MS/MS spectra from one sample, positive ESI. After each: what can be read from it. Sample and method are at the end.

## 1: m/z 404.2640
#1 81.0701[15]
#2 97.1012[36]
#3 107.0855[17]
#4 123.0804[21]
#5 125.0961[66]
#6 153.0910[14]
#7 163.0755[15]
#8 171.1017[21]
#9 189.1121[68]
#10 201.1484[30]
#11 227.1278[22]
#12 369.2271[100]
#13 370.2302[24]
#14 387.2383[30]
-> Likely formula C20H34O7 ([M+NH4]+, ion C20H38NO7+). It comes off at 3.7 min.
Peak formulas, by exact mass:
m/z 81.0701 C6H9+
m/z 97.1012 C7H13+
m/z 107.0855 C8H11+
m/z 125.0961 C8H13O+
m/z 153.0910 C9H13O2+
m/z 163.0755 C10H11O2+
m/z 171.1017 C9H15O3+
m/z 189.1121 C9H17O4+
m/z 201.1484 C11H21O3+
m/z 227.1278 C12H19O4+
m/z 369.2271 C20H33O6+
m/z 387.2383 C20H35O7+

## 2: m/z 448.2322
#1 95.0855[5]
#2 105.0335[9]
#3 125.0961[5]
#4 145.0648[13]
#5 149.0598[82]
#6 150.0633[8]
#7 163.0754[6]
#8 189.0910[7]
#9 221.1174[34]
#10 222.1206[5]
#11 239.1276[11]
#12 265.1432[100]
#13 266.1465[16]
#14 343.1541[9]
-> Likely formula C24H30O7 ([M+NH4]+, ion C24H34NO7+). It comes off at 3.7 min.
Peak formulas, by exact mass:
m/z 95.0855 C7H11+
m/z 105.0335 C7H5O+
m/z 125.0961 C8H13O+
m/z 145.0648 C10H9O+
m/z 149.0598 C9H9O2+
m/z 163.0754 C10H11O2+
m/z 189.0910 C12H13O2+
m/z 221.1174 C13H17O3+
m/z 239.1276 C13H19O4+
m/z 265.1432 C15H21O4+
m/z 343.1541 C20H23O5+

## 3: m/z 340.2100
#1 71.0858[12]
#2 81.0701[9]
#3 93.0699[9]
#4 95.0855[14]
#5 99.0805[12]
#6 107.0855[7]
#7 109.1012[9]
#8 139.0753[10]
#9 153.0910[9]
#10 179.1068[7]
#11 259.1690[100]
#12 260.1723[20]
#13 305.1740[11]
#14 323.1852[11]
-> Likely formula C18H26O5 ([M+NH4]+, ion C18H30NO5+). It comes off at 3.7 min.
Peak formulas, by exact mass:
m/z 71.0858 C5H11+
m/z 81.0701 C6H9+
m/z 93.0699 C7H9+
m/z 95.0855 C7H11+
m/z 99.0805 C6H11O+
m/z 107.0855 C8H11+
m/z 109.1012 C8H13+
m/z 139.0753 C8H11O2+
m/z 153.0910 C9H13O2+
m/z 179.1068 C11H15O2+
m/z 259.1690 C17H23O2+
m/z 305.1740 C18H25O4+
m/z 323.1852 C18H27O5+

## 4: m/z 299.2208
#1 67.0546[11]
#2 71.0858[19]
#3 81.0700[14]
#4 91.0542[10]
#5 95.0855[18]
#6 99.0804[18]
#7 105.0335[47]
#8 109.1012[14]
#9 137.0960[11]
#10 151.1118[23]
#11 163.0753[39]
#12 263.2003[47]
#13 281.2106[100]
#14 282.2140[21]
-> Likely formula C17H30O4 ([M+H]+, ion C17H31O4+). It comes off at 3.8 min.
Peak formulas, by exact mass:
m/z 67.0546 C5H7+
m/z 71.0858 C5H11+
m/z 81.0700 C6H9+
m/z 91.0542 C7H7+
m/z 95.0855 C7H11+
m/z 99.0804 C6H11O+
m/z 105.0335 C7H5O+
m/z 109.1012 C8H13+
m/z 137.0960 C9H13O+
m/z 151.1118 C10H15O+
m/z 163.0753 C10H11O2+
m/z 263.2003 C17H27O2+
m/z 281.2106 C17H29O3+

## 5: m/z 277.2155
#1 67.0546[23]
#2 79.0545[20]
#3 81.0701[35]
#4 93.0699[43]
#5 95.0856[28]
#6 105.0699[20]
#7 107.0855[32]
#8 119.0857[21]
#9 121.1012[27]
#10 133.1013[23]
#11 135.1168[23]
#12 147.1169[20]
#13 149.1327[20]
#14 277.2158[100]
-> Ion formula C18H29O2+; adduct and structure open. It comes off at 3.8 min.
Peak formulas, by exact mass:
m/z 67.0546 C5H7+
m/z 79.0545 C6H7+
m/z 81.0701 C6H9+
m/z 93.0699 C7H9+
m/z 95.0856 C7H11+
m/z 105.0699 C8H9+
m/z 107.0855 C8H11+
m/z 119.0857 C9H11+
m/z 121.1012 C9H13+
m/z 133.1013 C10H13+
m/z 135.1168 C10H15+
m/z 147.1169 C11H15+
m/z 149.1327 C11H17+
m/z 277.2158 C18H29O2+ precursor

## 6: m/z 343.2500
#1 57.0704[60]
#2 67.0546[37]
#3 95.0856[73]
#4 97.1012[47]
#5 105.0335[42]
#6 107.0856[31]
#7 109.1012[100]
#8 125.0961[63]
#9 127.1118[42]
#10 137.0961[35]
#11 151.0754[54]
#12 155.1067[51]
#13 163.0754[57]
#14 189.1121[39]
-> Ion formula C19H35O5+; adduct and structure open. It comes off at 3.8 min.
Peak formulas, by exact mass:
m/z 57.0704 C4H9+
m/z 67.0546 C5H7+
m/z 95.0856 C7H11+
m/z 97.1012 C7H13+
m/z 105.0335 C7H5O+
m/z 107.0856 C8H11+
m/z 109.1012 C8H13+
m/z 125.0961 C8H13O+
m/z 127.1118 C8H15O+
m/z 137.0961 C9H13O+
m/z 151.0754 C9H11O2+
m/z 155.1067 C9H15O2+
m/z 163.0754 C10H11O2+
m/z 189.1121 C9H17O4+

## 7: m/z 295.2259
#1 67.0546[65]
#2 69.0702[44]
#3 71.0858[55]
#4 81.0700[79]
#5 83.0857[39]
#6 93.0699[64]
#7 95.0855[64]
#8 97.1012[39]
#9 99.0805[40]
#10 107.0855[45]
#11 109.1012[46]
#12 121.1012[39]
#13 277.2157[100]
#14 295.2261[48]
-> Ion formula C18H31O3+; adduct and structure open. Likely class: Fatty Acyls. It comes off at 3.8 min.
Peak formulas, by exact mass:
m/z 67.0546 C5H7+
m/z 69.0702 C5H9+
m/z 71.0858 C5H11+
m/z 81.0700 C6H9+
m/z 83.0857 C6H11+
m/z 93.0699 C7H9+
m/z 95.0855 C7H11+
m/z 97.1012 C7H13+
m/z 99.0805 C6H11O+
m/z 107.0855 C8H11+
m/z 109.1012 C8H13+
m/z 121.1012 C9H13+
m/z 277.2157 C18H29O2+
m/z 295.2261 C18H31O3+ precursor

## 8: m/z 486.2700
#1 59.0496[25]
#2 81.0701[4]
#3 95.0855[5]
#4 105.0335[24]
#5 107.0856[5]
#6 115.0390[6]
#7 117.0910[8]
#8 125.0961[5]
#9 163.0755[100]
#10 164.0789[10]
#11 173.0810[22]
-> Likely formula C24H36O9 ([M+NH4]+, ion C24H40NO9+). It comes off at 3.8 min.
Peak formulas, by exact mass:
m/z 59.0496 C3H7O+
m/z 81.0701 C6H9+
m/z 95.0855 C7H11+
m/z 105.0335 C7H5O+
m/z 107.0856 C8H11+
m/z 115.0390 C5H7O3+
m/z 117.0910 C6H13O2+
m/z 125.0961 C8H13O+
m/z 163.0755 C10H11O2+
m/z 173.0810 C8H13O4+

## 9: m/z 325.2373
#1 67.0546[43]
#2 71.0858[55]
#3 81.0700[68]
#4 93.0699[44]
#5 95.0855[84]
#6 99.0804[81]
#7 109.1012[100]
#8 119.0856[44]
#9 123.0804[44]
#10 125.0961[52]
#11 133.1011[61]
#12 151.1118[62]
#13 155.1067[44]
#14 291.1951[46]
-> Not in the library, but it fragments like FA 18:3;O offset by +30.0106 = +CH2O. (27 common, 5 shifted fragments) That gives C19H32O4 ([M+H]+). The formula is firmer than the structure. It comes off at 3.8 min.
Peak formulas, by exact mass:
m/z 67.0546 C5H7+
m/z 71.0858 C5H11+
m/z 81.0700 C6H9+
m/z 93.0699 C7H9+
m/z 95.0855 C7H11+
m/z 99.0804 C6H11O+
m/z 109.1012 C8H13+
m/z 119.0856 C9H11+
m/z 125.0961 C8H13O+
m/z 133.1011 C10H13+
m/z 151.1118 C10H15O+
m/z 155.1067 C9H15O2+

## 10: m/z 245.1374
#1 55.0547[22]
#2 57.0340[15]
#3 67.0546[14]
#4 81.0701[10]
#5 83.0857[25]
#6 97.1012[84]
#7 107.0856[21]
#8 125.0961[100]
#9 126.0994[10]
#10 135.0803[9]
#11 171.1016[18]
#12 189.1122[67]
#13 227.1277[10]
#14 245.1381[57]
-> Ion formula C12H21O5+; adduct and structure open. It comes off at 3.8 min.
Peak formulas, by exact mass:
m/z 55.0547 C4H7+
m/z 57.0340 C3H5O+
m/z 67.0546 C5H7+
m/z 81.0701 C6H9+
m/z 83.0857 C6H11+
m/z 97.1012 C7H13+
m/z 107.0856 C8H11+
m/z 125.0961 C8H13O+
m/z 135.0803 C9H11O+
m/z 171.1016 C9H15O3+
m/z 189.1122 C9H17O4+
m/z 227.1277 C12H19O4+
m/z 245.1381 C12H21O5+ precursor

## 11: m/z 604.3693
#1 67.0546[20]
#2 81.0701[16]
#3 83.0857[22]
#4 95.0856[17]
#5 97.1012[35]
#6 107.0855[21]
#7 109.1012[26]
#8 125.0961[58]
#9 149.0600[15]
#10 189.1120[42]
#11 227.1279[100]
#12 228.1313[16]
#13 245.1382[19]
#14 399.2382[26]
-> Likely formula C30H50O11 ([M+NH4]+, ion C30H54NO11+). Likely class: Glycerolipids. It comes off at 3.8 min.
Peak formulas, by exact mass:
m/z 67.0546 C5H7+
m/z 81.0701 C6H9+
m/z 83.0857 C6H11+
m/z 95.0856 C7H11+
m/z 97.1012 C7H13+
m/z 107.0855 C8H11+
m/z 109.1012 C8H13+
m/z 125.0961 C8H13O+
m/z 149.0600 C9H9O2+
m/z 189.1120 C9H17O4+
m/z 227.1279 C12H19O4+
m/z 245.1382 C12H21O5+
m/z 399.2382 C21H35O7+

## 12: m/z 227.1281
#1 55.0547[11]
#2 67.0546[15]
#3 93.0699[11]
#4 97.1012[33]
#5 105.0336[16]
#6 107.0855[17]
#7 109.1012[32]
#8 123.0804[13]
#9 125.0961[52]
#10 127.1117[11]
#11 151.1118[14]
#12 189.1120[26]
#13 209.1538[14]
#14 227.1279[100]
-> Ion formula C12H19O4+; adduct and structure open. Possibly formed in the source. It comes off at 3.9 min.
Peak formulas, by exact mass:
m/z 55.0547 C4H7+
m/z 67.0546 C5H7+
m/z 93.0699 C7H9+
m/z 97.1012 C7H13+
m/z 105.0336 C7H5O+
m/z 107.0855 C8H11+
m/z 109.1012 C8H13+
m/z 125.0961 C8H13O+
m/z 127.1117 C8H15O+
m/z 151.1118 C10H15O+
m/z 189.1120 C9H17O4+
m/z 227.1279 C12H19O4+ precursor

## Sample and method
Sample origin: Homo sapiens
Instrument: Q Exactive
Method: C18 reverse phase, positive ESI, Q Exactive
Material: arm skin swab
Extract: ethanol-water (9:1)
Time: day 12
